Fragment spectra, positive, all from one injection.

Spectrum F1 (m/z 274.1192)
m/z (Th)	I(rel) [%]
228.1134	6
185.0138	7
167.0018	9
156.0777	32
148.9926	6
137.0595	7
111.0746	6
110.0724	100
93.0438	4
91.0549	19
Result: Likely formula C14H15N3O3 ([M+H]+, ion C14H16N3O3+). Class: Carboxylic acids and derivatives. Eluted at 50 s.
Peaks:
m/z 91.0549 C7H7+
m/z 93.0438 C5H5N2+
m/z 110.0724 C5H8N3+
m/z 156.0777 C6H10N3O2+
m/z 228.1134 C13H14N3O+
Structure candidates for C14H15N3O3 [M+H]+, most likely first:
O=C(Cc1ccccc1)NC(Cc1cnc[nH]1)C(=O)O: 0.49
not listed: 0.51

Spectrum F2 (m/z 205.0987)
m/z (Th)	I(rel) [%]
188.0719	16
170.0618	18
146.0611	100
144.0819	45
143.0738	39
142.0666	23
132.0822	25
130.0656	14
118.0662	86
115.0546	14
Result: Level 2: Tryptophan | C11H12N2O2 | [M+H]+ | C(c1c[nH]c2ccccc12)C(N)C(=O)O. Class: Indoles and derivatives. Eluted at 53 s.
Peaks:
m/z 115.0546 C9H7+
m/z 118.0662 C8H8N+ (*c1c[nH]c2ccccc12)
m/z 130.0656 C9H8N+ indolylmethyl (quinolinium)
m/z 132.0822 C9H10N+ (*Cc1c[nH]c2ccccc12)
m/z 142.0666 C10H8N+
m/z 144.0819 C10H10N+
m/z 146.0611 C9H8NO+
m/z 170.0618 C11H8NO+
m/z 188.0719 C11H10NO2+

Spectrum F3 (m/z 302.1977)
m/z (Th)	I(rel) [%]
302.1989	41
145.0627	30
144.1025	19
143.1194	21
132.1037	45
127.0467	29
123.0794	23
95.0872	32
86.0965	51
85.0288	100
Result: Level 3: CAR 8:1;O | C15H27NO5 | [M+H]+. Eluted at 53 s.
Peaks:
m/z 85.0288 C4H5O2+
m/z 86.0965 C5H12N+
m/z 95.0872 C7H11+
m/z 132.1037 C6H14NO2+
m/z 144.1025 C7H14NO2+
m/z 302.1989 C15H28NO5+ (precursor)

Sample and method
Sample origin: Homo sapiens
Mass spectrometer: maXis
Preparation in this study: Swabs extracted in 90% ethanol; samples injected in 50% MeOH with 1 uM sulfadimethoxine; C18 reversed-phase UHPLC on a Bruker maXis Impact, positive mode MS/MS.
Clinical group: pregnant
Method: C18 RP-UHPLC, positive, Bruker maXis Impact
Material: urine
Treatment: after probiotic supplement
Project: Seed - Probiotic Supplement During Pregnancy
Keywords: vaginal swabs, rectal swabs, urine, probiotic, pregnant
